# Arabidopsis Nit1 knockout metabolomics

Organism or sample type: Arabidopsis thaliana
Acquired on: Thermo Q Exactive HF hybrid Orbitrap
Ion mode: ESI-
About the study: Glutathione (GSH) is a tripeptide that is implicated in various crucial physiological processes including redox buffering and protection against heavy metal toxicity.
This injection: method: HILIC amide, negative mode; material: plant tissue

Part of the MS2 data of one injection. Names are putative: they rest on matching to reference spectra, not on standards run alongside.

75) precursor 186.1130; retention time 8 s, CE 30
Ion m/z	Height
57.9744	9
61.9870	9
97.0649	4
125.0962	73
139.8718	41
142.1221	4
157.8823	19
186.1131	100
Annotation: Peaks explained: 142.1221 C8H16NO-, 125.0962 C8H13O-, 97.0649 C6H9O-. The ion is C9H16NO3-.

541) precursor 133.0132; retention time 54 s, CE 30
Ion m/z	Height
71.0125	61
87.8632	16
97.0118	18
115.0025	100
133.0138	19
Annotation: Peaks explained: 115.0025 C4H3O4-, 71.0125 C3H3O2-. The ion is C4H5O5-.

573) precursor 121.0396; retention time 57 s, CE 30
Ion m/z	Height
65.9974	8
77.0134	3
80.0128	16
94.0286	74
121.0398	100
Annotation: Assigned ions: 94.0286 C5H4NO-, 80.0128 C4H2NO-. C6H5N2O-; most likely C6H6N2O as [M-H]-. No structure assigned.

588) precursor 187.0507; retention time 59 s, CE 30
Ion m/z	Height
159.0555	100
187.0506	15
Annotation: Best ion formula, uncertain: C10H7N2O2-.

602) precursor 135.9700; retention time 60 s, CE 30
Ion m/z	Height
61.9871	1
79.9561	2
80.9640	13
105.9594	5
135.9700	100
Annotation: Main product ions: 105.9594 CNO3S-, 80.9640 HO3S-. C2H2NO4S-; most likely C2H3NO4S as [M-H]-. No structure assigned.
Possible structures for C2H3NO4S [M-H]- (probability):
- 0.19 isocyanatomethanesulfonic acid, O=C=NCS(=O)(=O)O
- 0.05 O=C1COS(=O)(=O)N1 (in silico)
- 0.76 other

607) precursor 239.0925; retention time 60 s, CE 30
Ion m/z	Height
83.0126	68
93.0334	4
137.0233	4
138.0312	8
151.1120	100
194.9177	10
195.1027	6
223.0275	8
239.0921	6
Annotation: Fragments: 195.1027 C11H15O3-, 151.1120 C10H15O-, 83.0126 C4H3O2-. C12H15O5-; most likely C12H16O5 as [M-H]-. No structure assigned.

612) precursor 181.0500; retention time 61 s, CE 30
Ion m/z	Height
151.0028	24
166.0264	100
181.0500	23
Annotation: Best structure, with high confidence: Syringaldehyde, COc1cc(C=O)cc(OC)c1O (C9H10O4, [M-H]-). Likely class: Phenols.
Possible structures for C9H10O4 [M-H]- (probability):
- 0.91 Syringaldehyde, COc1cc(C=O)cc(OC)c1O
- 0.03 3,4-Dimethoxy-5-hydroxybenzaldehyde, COc1cc(C=O)cc(O)c1OC
- 0.06 other

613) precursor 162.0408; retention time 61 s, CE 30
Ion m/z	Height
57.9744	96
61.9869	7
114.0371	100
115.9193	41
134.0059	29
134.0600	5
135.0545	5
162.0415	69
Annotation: No annotation.

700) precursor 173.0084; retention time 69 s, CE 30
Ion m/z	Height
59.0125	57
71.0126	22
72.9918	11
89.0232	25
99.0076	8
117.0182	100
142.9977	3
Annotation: Best ion formula, uncertain: C6H5O6-. Another ion of the same compound would help confirm this.

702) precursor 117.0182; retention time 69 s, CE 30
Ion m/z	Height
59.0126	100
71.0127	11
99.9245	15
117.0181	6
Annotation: Peaks explained: 71.0127 C3H3O2-, 59.0126 C2H3O2-. The ion is C4H5O4-.

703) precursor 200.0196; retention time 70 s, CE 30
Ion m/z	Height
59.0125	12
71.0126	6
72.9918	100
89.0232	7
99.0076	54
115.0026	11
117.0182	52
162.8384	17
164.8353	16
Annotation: Peaks explained: 117.0182 C4H5O4-, 99.0076 C4H3O3-, 72.9918 C2HO3-, 59.0125 C2H3O2-. Ion C7H6NO6-; neutral C7H7NO6, RDBE 5; structure open.

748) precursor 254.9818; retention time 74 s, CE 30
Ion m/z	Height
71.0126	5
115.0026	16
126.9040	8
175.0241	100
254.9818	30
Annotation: Fragments: 175.0241 C6H7O6-, 115.0026 C4H3O4-, 71.0126 C3H3O2-. C6H7O9S-; most likely C6H8O9S as [M-H]-. No structure assigned.
Possible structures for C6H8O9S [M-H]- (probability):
- 0.26 ascorbic acid 2-sulfate, O=C1OC(C(O)CO)C(O)=C1OS(=O)(=O)O
- 0.08 Ascorbic acid 3-sulfate, O=C1OC(C(O)CO)C(OS(=O)(=O)O)=C1O
- 0.66 other

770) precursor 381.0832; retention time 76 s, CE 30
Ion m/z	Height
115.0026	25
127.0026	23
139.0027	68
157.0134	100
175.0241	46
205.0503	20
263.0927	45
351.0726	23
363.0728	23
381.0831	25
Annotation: Main product ions: 175.0241 C6H7O6-, 157.0134 C6H5O5-. The ion is C17H17O10-.

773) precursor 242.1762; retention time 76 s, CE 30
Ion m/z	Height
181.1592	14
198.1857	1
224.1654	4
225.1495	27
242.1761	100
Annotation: Peaks explained: 225.1495 C13H21O3-, 224.1654 C13H22NO2-, 198.1857 C12H24NO-, 181.1592 C12H21O-. C13H24NO3-; most likely C13H25NO3 as [M-H]-. No structure assigned. Likely class: Fatty Acyls.
Possible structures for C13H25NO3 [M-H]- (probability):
- 0.17 13-amino-13-oxotridecanoic acid, NC(=O)CCCCCCCCCCCC(=O)O (in silico)
- 0.83 other

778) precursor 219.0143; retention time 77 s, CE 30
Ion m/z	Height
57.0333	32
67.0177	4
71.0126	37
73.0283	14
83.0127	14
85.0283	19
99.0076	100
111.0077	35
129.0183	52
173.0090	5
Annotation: Assigned ions: 129.0183 C5H5O4-, 111.0077 C5H3O3-, 99.0076 C4H3O3-, 71.0126 C3H3O2-. The ion is C7H7O8-.

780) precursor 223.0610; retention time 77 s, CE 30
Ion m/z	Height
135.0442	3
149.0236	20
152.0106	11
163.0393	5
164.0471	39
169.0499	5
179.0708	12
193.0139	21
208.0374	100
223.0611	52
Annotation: Fragments: 193.0139 C9H5O5-, 149.0236 C8H5O3-. [M-H]-, C11H12O5, COc1cc(C=CC(=O)O)cc(OC)c1O, Sinapic acid [level 2] A positional isomer or stereoisomer could give the same spectrum. Belongs to Phenylpropanoids and polyketides > Cinnamic acids and derivatives.

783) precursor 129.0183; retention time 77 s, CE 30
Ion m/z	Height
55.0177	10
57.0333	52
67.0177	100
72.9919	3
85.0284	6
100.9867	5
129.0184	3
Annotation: Main product ions: 67.0177 C4H3O-, 57.0333 C3H5O-. The ion is C5H5O4-.

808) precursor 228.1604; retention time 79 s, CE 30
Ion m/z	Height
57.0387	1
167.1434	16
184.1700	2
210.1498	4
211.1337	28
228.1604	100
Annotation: C12H22NO3-; most likely C12H23NO3 as [M-H]-. No structure assigned. Likely class: Fatty Acyls.
Possible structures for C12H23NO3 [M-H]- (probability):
- 0.12 12-amino-12-oxododecanoic acid, NC(=O)CCCCCCCCCCC(=O)O (in silico)
- 0.88 other

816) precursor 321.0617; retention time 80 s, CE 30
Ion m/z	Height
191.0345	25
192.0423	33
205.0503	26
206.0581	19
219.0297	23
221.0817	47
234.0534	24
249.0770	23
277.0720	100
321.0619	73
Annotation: Fragment formulas: 277.0720 C14H13O6-, 249.0770 C13H13O5-, 221.0817 C12H13O4-, 219.0297 C11H7O5-, 205.0503 C11H9O4-, 191.0345 C10H7O4-. C15H13O8-; most likely C15H14O8 as [M-H]-. No structure assigned.

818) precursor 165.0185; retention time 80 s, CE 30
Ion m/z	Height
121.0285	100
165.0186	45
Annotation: C8H5O4-; most likely C8H6O4 as [M-H]-. No structure assigned.
Possible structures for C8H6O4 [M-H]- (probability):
- 0.10 Terephthalic acid, O=C(O)c1ccc(C(=O)O)cc1
- 0.90 other

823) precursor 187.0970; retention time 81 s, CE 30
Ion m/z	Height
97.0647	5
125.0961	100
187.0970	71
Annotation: Main product ions: 125.0961 C8H13O-, 97.0647 C6H9O-. Azelaic acid, C9H16O4, [M-H]-, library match (level 2). SMILES O=C(O)CCCCCCCC(=O)O Regioisomers cannot be ruled out by MS2. (Lipids and lipid-like molecules > Fatty Acyls)

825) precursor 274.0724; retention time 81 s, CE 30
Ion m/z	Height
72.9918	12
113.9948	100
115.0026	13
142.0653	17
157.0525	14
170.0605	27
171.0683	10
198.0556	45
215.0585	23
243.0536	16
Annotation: Fragments: 198.0556 C12H8NO2-, 170.0605 C11H8NO-, 142.0653 C10H8N-, 115.0026 C4H3O4-, 72.9918 C2HO3-. The ion is C14H12NO5-.

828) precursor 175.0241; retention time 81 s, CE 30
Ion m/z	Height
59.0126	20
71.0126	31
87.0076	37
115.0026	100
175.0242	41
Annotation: Diagnostic: 59.0126 acetate or sugar cross-ring ion. Neutral formula C6H8O6 ([M-H]-); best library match Ascorbic acid, SMILES O=C1OC(C(O)CO)C(O)=C1O. Could also be OCC(O)c1oc(O)c(O)c1O. Class: Organoheterocyclic compounds / Dihydrofurans.

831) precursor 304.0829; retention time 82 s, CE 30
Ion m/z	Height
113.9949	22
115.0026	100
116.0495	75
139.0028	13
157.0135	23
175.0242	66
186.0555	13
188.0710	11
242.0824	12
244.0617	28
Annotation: Main product ions: 175.0242 C6H7O6-, 116.0495 C8H6N-, 115.0026 C4H3O4-. The ion is C15H14NO6-. Likely class: Indoles and derivatives.

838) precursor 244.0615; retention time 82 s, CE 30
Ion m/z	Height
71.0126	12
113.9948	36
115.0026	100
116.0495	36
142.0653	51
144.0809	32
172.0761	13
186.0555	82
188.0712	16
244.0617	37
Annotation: Fragments: 186.0555 C11H8NO2-, 142.0653 C10H8N-, 116.0495 C8H6N-, 115.0026 C4H3O4-. The ion is C13H10NO4-. Likely class: Indoles and derivatives.

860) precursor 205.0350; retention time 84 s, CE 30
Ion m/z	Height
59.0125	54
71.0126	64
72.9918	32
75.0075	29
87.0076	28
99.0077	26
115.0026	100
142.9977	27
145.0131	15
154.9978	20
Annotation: Fragments: 115.0026 C4H3O4-, 72.9918 C2HO3-, 71.0126 C3H3O2-, 59.0125 C2H3O2-. The ion is C7H9O7-.

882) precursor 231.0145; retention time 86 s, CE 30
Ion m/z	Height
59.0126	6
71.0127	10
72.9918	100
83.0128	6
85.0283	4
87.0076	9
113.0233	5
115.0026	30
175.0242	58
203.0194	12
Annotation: Fragments: 203.0194 C7H7O7-, 175.0242 C6H7O6-, 115.0026 C4H3O4-, 87.0076 C3H3O3-, 72.9918 C2HO3-, 71.0127 C3H3O2-. The ion is C8H7O8-.

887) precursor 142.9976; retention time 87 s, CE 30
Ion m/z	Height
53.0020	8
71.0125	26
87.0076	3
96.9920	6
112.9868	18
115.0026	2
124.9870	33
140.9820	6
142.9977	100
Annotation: The ion is C5H3O5-.

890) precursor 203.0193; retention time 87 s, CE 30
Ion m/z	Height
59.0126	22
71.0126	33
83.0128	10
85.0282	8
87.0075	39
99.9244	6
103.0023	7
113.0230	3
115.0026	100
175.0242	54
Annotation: Peaks explained: 175.0242 C6H7O6-, 115.0026 C4H3O4-, 87.0075 C3H3O3-, 71.0126 C3H3O2-. The ion is C7H7O7-.

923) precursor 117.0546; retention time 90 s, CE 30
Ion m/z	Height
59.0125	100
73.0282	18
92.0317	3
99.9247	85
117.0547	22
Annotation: Fragments: 73.0282 C3H5O2-, 59.0125 C2H3O2-. The ion is C5H9O3-.

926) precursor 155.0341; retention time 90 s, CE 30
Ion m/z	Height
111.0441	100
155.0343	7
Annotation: The ion is C7H7O4-. Another ion of the same compound would help confirm this.

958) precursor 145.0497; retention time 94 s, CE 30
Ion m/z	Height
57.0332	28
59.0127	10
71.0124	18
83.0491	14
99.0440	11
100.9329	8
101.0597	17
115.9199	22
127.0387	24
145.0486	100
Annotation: Fragment formulas: 127.0387 C6H7O3-, 57.0332 C3H5O-. The ion is C6H9O4-.

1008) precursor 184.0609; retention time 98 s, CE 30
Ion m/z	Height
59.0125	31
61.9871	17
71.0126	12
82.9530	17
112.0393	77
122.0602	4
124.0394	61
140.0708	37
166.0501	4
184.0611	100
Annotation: Assigned ions: 140.0708 C7H10NO2-, 124.0394 C6H6NO2-, 112.0393 C5H6NO2-, 59.0125 C2H3O2-. The ion is C8H10NO4-.

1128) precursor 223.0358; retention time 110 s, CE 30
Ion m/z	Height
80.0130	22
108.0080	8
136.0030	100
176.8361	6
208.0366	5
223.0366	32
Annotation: Best ion formula, uncertain: C9H7N2O5-.

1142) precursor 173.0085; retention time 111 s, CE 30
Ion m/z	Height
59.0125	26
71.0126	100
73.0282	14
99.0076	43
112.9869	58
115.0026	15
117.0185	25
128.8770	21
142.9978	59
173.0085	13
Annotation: Losses: CH2O (formaldehyde) to 142.9978. [M-H]- of C6H6O6. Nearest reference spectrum Dehydroascorbic acid, O=C1OC(C(O)CO)C(=O)C1=O; the fit is partial, so an isomer is as likely. Class: Organoheterocyclic compounds / Lactones.

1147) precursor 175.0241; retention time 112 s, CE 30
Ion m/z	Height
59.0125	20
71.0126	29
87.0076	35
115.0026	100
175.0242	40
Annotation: Assigned ions: 115.0026 C4H3O4-, 87.0076 C3H3O3-, 71.0126 C3H3O2-. Ascorbic acid, C6H8O6, [M-H]-, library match (level 2). SMILES O=C1OC(C(O)CO)C(O)=C1O The spectrum does not separate it from OCC(O)c1oc(O)c(O)c1O. Class: Dihydrofurans.

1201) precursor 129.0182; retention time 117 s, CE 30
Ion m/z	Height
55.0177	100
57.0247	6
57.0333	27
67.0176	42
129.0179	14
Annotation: Fragment formulas: 67.0176 C4H3O-, 57.0333 C3H5O-, 55.0177 C3H3O-. The ion is C5H5O4-.

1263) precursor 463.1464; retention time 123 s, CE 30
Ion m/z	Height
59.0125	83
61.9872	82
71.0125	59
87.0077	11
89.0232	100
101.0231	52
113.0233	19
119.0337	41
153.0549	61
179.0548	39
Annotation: Main product ions: 153.0549 C8H9O3-, 89.0232 C3H5O3-, 59.0125 C2H3O2-. The ion is C19H27O13-.
